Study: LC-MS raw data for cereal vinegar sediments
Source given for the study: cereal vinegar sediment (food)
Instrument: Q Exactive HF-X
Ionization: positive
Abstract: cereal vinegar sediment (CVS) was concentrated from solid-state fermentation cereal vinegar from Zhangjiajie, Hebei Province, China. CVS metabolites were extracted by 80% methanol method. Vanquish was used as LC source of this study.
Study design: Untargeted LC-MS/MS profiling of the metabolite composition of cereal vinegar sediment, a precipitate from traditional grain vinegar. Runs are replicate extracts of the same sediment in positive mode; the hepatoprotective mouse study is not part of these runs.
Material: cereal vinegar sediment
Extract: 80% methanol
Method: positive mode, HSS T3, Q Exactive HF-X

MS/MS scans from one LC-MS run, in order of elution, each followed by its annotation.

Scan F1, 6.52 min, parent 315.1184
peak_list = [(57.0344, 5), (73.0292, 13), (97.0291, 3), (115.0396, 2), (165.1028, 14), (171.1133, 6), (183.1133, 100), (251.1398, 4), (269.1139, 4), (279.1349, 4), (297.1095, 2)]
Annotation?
Likely formula C13H18N2O7 ([M+H]+, ion C13H19N2O7+). Confidence 0.74.
Annotated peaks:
  183.1133: C9H15N2O2+
  171.1133: C8H15N2O2+
  165.1028: C9H13N2O+
  73.0292: C3H5O2+
  57.0344: C3H5O+
Chance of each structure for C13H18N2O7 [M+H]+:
  2-(4-ethoxy-2-nitroanilino)oxane-3,4,5-triol, CCOc1ccc(NC2OCC(O)C(O)C2O)c([N+](=O)[O-])c1 28%
  something else 72%

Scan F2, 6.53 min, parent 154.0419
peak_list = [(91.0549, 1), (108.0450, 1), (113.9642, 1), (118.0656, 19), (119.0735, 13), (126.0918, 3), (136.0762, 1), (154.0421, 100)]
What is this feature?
Composition C8H9ClN+; not identified further. Confidence 0.99.
Annotated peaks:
  154.0421: C8H9ClN+ precursor
  119.0735: C8H9N+•
  118.0656: C8H8N+
  91.0549: C7H7+
Chance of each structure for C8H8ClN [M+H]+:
  5-chloro-2,3-dihydro-1H-indole, Clc1ccc2c(c1)CCN2 12%
  4-chloro-2,3-dihydro-1H-indole, Clc1cccc2c1CCN2 8%
  7-chloro-2,3-dihydro-1H-indole, Clc1cccc2c1NCC2 7%
  6-chloro-2,3-dihydro-1H-indole, Clc1ccc2c(c1)NCC2 3%
  something else 70%

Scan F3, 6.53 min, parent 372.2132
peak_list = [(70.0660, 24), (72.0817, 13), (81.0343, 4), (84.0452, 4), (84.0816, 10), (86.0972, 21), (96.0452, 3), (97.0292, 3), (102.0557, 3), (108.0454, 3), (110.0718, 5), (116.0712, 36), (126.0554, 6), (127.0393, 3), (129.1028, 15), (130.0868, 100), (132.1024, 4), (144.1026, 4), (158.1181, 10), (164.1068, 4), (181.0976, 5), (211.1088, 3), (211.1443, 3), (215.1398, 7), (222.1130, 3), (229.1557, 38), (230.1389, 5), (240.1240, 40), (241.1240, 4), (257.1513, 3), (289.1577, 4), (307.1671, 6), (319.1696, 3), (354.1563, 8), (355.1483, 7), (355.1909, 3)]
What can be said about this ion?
Likely formula C17H29N3O6 ([M+H]+, ion C17H30N3O6+). Confidence 0.96.
Annotated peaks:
  307.1671: C16H23N2O4+
  240.1240: C12H18NO4+
  230.1389: C11H20NO4+
  229.1557: C11H21N2O3+
  215.1398: C10H19N2O3+
  181.0976: C9H13N2O2+
  158.1181: C8H16NO2+
  132.1024: C6H14NO2+
  130.0868: C6H12NO2+
  129.1028: C6H13N2O+
  126.0554: C6H8NO2+
  116.0712: C5H10NO2+
  110.0718: C5H8N3+
  86.0972: C5H12N+
  84.0816: C5H10N+
  84.0452: C4H6NO+
  81.0343: C5H5O+
  72.0817: C4H10N+
  70.0660: C4H8N+

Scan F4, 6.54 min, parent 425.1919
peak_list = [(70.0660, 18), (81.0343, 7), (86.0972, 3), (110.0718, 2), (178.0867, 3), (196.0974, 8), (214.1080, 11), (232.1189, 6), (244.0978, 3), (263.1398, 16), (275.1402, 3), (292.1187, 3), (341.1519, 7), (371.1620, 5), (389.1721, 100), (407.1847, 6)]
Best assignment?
Likely formula C20H28N2O8 ([M+H]+, ion C20H29N2O8+). Confidence 0.99.
Annotated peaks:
  407.1847: C20H27N2O7+
  389.1721: C20H25N2O6+
  371.1620: C20H23N2O5+
  341.1519: C19H21N2O4+
  263.1398: C14H19N2O3+
  232.1189: C10H18NO5+
  214.1080: C10H16NO4+
  196.0974: C10H14NO3+
  81.0343: C5H5O+
  70.0660: C4H8N+
Chance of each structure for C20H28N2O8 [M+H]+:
  O=C(O)C(Cc1ccccc1)NC(=O)C1CCCN1CC(=O)C(O)C(O)C(O)CO (in silico) 10%
  O=C(O)C(Cc1ccccc1)NC(=O)C1CCCN1CC1(O)OC(CO)C(O)C1O (in silico) 9%
  something else 81%

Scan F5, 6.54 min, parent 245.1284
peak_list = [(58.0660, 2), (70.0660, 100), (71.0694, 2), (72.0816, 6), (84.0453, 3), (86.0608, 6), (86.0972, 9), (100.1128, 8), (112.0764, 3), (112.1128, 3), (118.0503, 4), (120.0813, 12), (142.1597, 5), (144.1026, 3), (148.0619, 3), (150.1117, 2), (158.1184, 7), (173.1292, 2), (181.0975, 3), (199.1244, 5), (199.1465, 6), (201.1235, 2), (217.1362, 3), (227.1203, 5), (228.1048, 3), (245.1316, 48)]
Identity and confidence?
Composition C14H17N2O2+; not identified further. Possibly formed in the source. Confidence 1.00.
Annotated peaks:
  245.1316: C14H17N2O2+ precursor
  199.1244: C13H15N2+
  120.0813: C8H10N+
  86.0972: C5H12N+
  86.0608: C4H8NO+
  72.0816: C4H10N+
  70.0660: C4H8N+

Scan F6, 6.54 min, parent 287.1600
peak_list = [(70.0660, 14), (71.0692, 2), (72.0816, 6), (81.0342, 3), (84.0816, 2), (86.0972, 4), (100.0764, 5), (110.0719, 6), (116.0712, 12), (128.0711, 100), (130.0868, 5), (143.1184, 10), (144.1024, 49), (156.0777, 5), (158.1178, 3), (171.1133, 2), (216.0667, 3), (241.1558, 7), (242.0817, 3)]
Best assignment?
Level 3: related to the [M+H]+ ion of Pro-ile, CCC(C)C(NC(=O)C1CCCN1)C(=O)O, with +C2H2O2 (+58.0055 Da). Ion C13H23N2O5+, neutral C13H22N2O5. Treat the relationship as a lead only.
Annotated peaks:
  241.1558: C12H21N2O3+
  144.1024: C7H14NO2+
  130.0868: C6H12NO2+
  128.0711: C6H10NO2+
  116.0712: C5H10NO2+
  86.0972: C5H12N+
  84.0816: C5H10N+
  72.0816: C4H10N+
  70.0660: C4H8N+

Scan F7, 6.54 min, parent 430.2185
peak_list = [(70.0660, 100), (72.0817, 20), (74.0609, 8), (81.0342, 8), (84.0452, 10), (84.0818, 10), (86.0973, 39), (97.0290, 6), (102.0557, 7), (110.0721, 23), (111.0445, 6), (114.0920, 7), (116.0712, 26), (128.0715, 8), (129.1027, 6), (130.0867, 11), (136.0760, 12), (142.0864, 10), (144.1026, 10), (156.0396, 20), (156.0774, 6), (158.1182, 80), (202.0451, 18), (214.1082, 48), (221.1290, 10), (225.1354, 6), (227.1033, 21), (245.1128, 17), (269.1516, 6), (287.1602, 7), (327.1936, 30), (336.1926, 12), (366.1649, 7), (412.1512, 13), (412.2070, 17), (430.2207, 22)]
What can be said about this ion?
Likely formula C19H31N3O8 ([M+H]+, ion C19H32N3O8+). Class: Carboxylic acids and derivatives. Confidence 0.96.
Annotated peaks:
  430.2207: C19H32N3O8+ precursor
  336.1926: C17H26N3O4+
  327.1936: C16H27N2O5+
  269.1516: C13H21N2O4+
  227.1033: C10H15N2O4+
  221.1290: C12H17N2O2+
  214.1082: C10H16NO4+
  158.1182: C8H16NO2+
  156.0774: C6H10N3O2+
  144.1026: C7H14NO2+
  142.0864: C7H12NO2+
  136.0760: C8H10NO+
  130.0867: C6H12NO2+
  129.1027: C6H13N2O+
  128.0715: C6H10NO2+
  116.0712: C5H10NO2+
  114.0920: C6H12NO+
  111.0445: C6H7O2+
  110.0721: C5H8N3+
  102.0557: C4H8NO2+
  97.0290: C5H5O2+
  86.0973: C5H12N+
  84.0818: C5H10N+
  84.0452: C4H6NO+
  81.0342: C5H5O+
  74.0609: C3H8NO+
  72.0817: C4H10N+
  70.0660: C4H8N+

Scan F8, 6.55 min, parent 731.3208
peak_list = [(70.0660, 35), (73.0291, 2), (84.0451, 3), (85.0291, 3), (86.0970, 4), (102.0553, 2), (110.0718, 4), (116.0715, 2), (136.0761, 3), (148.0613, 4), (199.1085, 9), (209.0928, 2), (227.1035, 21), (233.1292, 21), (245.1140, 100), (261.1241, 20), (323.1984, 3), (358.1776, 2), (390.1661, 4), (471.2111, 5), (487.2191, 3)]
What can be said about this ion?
Likely formula C34H46N6O12 ([M+H]+, ion C34H47N6O12+). Class: Polypeptides. Confidence 0.97.
Annotated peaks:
  471.2111: C20H31N4O9+
  261.1241: C14H17N2O3+
  245.1140: C10H17N2O5+
  233.1292: C13H17N2O2+
  227.1035: C10H15N2O4+
  199.1085: C9H15N2O3+
  148.0613: C5H10NO4+
  110.0718: C5H8N3+
  70.0660: C4H8N+

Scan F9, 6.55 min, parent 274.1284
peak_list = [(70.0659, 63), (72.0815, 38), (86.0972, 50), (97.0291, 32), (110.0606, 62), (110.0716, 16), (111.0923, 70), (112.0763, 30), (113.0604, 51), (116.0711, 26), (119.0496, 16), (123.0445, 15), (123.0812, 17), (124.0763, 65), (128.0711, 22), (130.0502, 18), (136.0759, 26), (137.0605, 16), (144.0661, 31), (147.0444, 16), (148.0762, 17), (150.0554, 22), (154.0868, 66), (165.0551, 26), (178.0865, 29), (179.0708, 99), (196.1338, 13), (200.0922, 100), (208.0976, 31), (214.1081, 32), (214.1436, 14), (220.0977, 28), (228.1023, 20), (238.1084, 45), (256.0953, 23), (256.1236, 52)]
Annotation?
Composition C12H20NO6+; not identified further. Confidence 1.00.
Annotated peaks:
  256.0953: C12H16O6+•
  238.1084: C12H16NO4+
  220.0977: C12H14NO3+
  214.1081: C10H16NO4+
  208.0976: C11H14NO3+
  200.0922: C9H14NO4+
  196.1338: C11H18NO2+
  179.0708: C10H11O3+
  178.0865: C10H12NO2+
  165.0551: C9H9O3+
  154.0868: C8H12NO2+
  150.0554: C8H8NO2+
  148.0762: C9H10NO+
  147.0444: C9H7O2+
  144.0661: C6H10NO3+
  137.0605: C8H9O2+
  136.0759: C8H10NO+
  130.0502: C5H8NO3+
  128.0711: C6H10NO2+
  124.0763: C7H10NO+
  123.0812: C8H11O+
  123.0445: C7H7O2+
  119.0496: C8H7O+
  116.0711: C5H10NO2+
  113.0604: C6H9O2+
  112.0763: C6H10NO+
  110.0606: C6H8NO+
  97.0291: C5H5O2+
  86.0972: C5H12N+
  72.0815: C4H10N+
  70.0659: C4H8N+

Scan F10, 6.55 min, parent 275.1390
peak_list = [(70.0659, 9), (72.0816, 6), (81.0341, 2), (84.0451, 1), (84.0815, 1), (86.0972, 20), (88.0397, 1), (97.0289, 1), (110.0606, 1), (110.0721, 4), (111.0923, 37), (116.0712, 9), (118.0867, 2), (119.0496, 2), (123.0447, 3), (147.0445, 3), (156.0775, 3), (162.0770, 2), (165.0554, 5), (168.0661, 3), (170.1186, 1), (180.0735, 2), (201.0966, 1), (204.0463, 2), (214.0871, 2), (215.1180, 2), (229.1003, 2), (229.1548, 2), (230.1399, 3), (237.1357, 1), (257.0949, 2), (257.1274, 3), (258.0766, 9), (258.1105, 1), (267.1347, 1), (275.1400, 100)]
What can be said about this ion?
Likely formula C15H18N2O3 ([M+H]+, ion C15H19N2O3+). Confidence 0.80.
Annotated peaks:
  275.1400: C15H19N2O3+ precursor
  215.1180: C13H15N2O+
  214.0871: C13H12NO2+
  168.0661: C8H10NO3+
  165.0554: C9H9O3+
  147.0445: C9H7O2+
  123.0447: C7H7O2+
  119.0496: C8H7O+
  118.0867: C5H12NO2+
  116.0712: C5H10NO2+
  111.0923: C6H11N2+
  86.0972: C5H12N+
  81.0341: C5H5O+
  72.0816: C4H10N+
  70.0659: C4H8N+

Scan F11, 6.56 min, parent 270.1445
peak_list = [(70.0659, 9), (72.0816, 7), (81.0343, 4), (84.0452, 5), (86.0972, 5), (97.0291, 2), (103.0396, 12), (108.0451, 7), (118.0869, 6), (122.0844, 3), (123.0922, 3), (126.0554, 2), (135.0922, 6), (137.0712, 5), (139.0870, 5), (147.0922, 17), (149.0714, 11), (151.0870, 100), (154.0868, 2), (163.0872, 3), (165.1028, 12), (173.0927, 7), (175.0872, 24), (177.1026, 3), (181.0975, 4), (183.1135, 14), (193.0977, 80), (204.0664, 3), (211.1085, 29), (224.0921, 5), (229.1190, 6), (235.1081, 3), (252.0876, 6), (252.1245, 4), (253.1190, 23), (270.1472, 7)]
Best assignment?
Composition C12H20N3O4+; not identified further. Confidence 0.95.
Annotated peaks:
  270.1472: C12H20N3O4+ precursor
  253.1190: C12H17N2O4+
  229.1190: C10H17N2O4+
  224.0921: C11H14NO4+
  211.1085: C10H15N2O3+
  193.0977: C10H13N2O2+
  183.1135: C9H15N2O2+
  181.0975: C9H13N2O2+
  175.0872: C10H11N2O+
  173.0927: C7H13N2O3+
  165.1028: C9H13N2O+
  151.0870: C8H11N2O+
  149.0714: C8H9N2O+
  147.0922: C9H11N2+
  139.0870: C7H11N2O+
  137.0712: C7H9N2O+
  135.0922: C8H11N2+
  118.0869: C5H12NO2+
  108.0451: C6H6NO+
  103.0396: C4H7O3+
  86.0972: C5H12N+
  84.0452: C4H6NO+
  72.0816: C4H10N+
  70.0659: C4H8N+

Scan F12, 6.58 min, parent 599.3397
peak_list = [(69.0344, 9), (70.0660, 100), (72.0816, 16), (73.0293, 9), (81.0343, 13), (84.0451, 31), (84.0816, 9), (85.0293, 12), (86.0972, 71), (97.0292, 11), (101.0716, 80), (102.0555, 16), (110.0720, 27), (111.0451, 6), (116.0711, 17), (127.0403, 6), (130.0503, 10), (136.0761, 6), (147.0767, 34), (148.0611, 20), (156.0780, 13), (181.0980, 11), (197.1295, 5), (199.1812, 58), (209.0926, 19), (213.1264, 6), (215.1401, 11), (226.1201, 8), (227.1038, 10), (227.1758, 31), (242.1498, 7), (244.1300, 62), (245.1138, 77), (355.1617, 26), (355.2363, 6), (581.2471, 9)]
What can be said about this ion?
Likely formula C27H46N6O9 ([M+H]+, ion C27H47N6O9+). Confidence 1.00.
Annotated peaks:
  355.2363: C17H31N4O4+
  355.1617: C15H23N4O6+
  245.1138: C10H17N2O5+
  244.1300: C10H18N3O4+
  227.1758: C12H23N2O2+
  227.1038: C10H15N2O4+
  226.1201: C10H16N3O3+
  215.1401: C10H19N2O3+
  209.0926: C10H13N2O3+
  199.1812: C11H23N2O+
  197.1295: C10H17N2O2+
  181.0980: C9H13N2O2+
  156.0780: C6H10N3O2+
  148.0611: C5H10NO4+
  147.0767: C5H11N2O3+
  136.0761: C8H10NO+
  130.0503: C5H8NO3+
  127.0403: C6H7O3+
  116.0711: C5H10NO2+
  111.0451: C6H7O2+
  110.0720: C5H8N3+
  102.0555: C4H8NO2+
  101.0716: C4H9N2O+
  97.0292: C5H5O2+
  86.0972: C5H12N+
  85.0293: C4H5O2+
  84.0816: C5H10N+
  84.0451: C4H6NO+
  81.0343: C5H5O+
  73.0293: C3H5O2+
  72.0816: C4H10N+
  70.0660: C4H8N+
  69.0344: C4H5O+

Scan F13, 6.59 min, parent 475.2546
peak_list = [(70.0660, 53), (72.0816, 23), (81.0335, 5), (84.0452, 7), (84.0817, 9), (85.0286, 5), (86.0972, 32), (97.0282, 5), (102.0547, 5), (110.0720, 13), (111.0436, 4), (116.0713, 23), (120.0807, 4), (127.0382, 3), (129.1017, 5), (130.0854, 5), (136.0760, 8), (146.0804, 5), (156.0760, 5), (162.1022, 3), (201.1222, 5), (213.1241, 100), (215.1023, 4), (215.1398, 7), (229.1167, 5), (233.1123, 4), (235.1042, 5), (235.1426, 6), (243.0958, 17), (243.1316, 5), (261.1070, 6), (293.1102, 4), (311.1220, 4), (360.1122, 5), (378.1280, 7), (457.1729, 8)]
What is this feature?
Likely formula C24H34N4O6 ([M+H]+, ion C24H35N4O6+). Confidence 0.99.
Annotated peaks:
  243.1316: C6H19N4O6+
  235.1042: C7H15N4O5+
  215.1398: C10H19N2O3+
  213.1241: C10H17N2O3+
  136.0760: C8H10NO+
  116.0713: C5H10NO2+
  110.0720: C5H8N3+
  102.0547: C4H8NO2+
  97.0282: C5H5O2+
  86.0972: C5H12N+
  85.0286: C4H5O2+
  84.0817: C5H10N+
  84.0452: C4H6NO+
  81.0335: C5H5O+
  72.0816: C4H10N+
  70.0660: C4H8N+

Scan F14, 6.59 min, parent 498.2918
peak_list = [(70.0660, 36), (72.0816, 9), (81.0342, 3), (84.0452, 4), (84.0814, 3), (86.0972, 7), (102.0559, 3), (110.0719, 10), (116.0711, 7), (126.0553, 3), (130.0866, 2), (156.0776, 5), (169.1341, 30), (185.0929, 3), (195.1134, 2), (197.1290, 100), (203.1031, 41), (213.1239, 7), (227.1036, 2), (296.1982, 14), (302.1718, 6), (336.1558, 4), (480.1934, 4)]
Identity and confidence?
Likely formula C23H39N5O7 ([M+H]+, ion C23H40N5O7+). Class: Polypeptides. Confidence 0.99.
Annotated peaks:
  302.1718: C13H24N3O5+
  296.1982: C15H26N3O3+
  213.1239: C10H17N2O3+
  203.1031: C8H15N2O4+
  197.1290: C10H17N2O2+
  169.1341: C9H17N2O+
  156.0776: C6H10N3O2+
  116.0711: C5H10NO2+
  110.0719: C5H8N3+
  86.0972: C5H12N+
  72.0816: C4H10N+
  70.0660: C4H8N+

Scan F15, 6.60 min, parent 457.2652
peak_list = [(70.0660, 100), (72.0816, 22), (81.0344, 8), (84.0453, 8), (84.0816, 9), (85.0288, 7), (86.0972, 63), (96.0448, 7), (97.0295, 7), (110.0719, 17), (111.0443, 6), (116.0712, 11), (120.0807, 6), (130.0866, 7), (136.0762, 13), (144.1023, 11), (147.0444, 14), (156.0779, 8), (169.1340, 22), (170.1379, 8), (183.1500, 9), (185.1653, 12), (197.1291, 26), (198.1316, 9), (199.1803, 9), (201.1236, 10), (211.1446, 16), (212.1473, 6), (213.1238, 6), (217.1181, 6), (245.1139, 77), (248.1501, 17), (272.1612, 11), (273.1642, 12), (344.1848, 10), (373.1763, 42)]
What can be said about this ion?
Likely formula C21H36N4O7 ([M+H]+, ion C21H37N4O7+). Confidence 0.94.
Annotated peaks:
  272.1612: C12H22N3O4+
  248.1501: C11H22NO5+
  245.1139: C10H17N2O5+
  213.1238: C10H17N2O3+
  211.1446: C11H19N2O2+
  201.1236: C9H17N2O3+
  197.1291: C10H17N2O2+
  185.1653: C10H21N2O+
  183.1500: C10H19N2O+
  169.1340: C9H17N2O+
  156.0779: C6H10N3O2+
  147.0444: C9H7O2+
  144.1023: C7H14NO2+
  136.0762: C8H10NO+
  130.0866: C6H12NO2+
  120.0807: C8H10N+
  116.0712: C5H10NO2+
  111.0443: C6H7O2+
  110.0719: C5H8N3+
  97.0295: C5H5O2+
  96.0448: C5H6NO+
  86.0972: C5H12N+
  85.0288: C4H5O2+
  84.0816: C5H10N+
  84.0453: C4H6NO+
  81.0344: C5H5O+
  72.0816: C4H10N+
  70.0660: C4H8N+

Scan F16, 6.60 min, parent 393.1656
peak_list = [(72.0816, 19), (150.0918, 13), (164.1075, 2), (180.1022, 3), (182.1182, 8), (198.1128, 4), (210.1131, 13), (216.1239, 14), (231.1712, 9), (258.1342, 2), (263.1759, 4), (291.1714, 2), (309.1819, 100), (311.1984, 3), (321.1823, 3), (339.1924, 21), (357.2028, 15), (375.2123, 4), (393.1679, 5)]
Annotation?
Composition C19H25N2O7+; not identified further. Another ion of the same compound would help confirm this. Confidence 0.97.
Annotated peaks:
  393.1679: C19H25N2O7+ precursor
  309.1819: C16H25N2O4+
  263.1759: C15H23N2O2+
  216.1239: C10H18NO4+
  210.1131: C11H16NO3+
  198.1128: C10H16NO3+
  182.1182: C10H16NO2+
  150.0918: C9H12NO+
  72.0816: C4H10N+

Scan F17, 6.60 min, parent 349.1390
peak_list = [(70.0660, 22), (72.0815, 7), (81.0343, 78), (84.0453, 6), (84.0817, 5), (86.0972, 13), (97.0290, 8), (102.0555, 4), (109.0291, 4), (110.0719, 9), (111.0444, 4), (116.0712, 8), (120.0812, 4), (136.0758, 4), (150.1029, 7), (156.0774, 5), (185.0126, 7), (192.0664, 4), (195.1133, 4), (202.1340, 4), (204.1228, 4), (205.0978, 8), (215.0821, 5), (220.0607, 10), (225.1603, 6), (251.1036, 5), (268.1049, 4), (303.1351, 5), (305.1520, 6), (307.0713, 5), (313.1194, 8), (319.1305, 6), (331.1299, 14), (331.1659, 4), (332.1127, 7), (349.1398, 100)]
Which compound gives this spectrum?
Likely formula C17H20N2O6 ([M+H]+, ion C17H21N2O6+). Confidence 0.86.
Annotated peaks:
  349.1398: C17H21N2O6+ precursor
  331.1299: C17H19N2O5+
  319.1305: C16H19N2O5+
  313.1194: C17H17N2O4+
  305.1520: C16H21N2O4+
  303.1351: C16H19N2O4+
  251.1036: C12H15N2O4+
  220.0607: C11H10NO4+
  215.0821: C12H11N2O2+
  205.0978: C11H13N2O2+
  195.1133: C10H15N2O2+
  192.0664: C10H10NO3+
  136.0758: C8H10NO+
  120.0812: C8H10N+
  116.0712: C5H10NO2+
  111.0444: C6H7O2+
  109.0291: C6H5O2+
  102.0555: C4H8NO2+
  97.0290: C5H5O2+
  86.0972: C5H12N+
  84.0817: C5H10N+
  84.0453: C4H6NO+
  81.0343: C5H5O+
  72.0815: C4H10N+
  70.0660: C4H8N+

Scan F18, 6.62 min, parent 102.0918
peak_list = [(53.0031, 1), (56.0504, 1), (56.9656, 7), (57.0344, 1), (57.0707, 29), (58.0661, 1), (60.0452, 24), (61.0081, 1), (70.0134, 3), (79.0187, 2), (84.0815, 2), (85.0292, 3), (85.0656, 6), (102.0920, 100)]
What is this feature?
Composition C5H12NO+; not identified further. Confidence 1.00.
Annotated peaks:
  102.0920: C5H12NO+ precursor
  85.0656: C5H9O+
  84.0815: C5H10N+
  60.0452: C2H6NO+
  57.0707: C4H9+
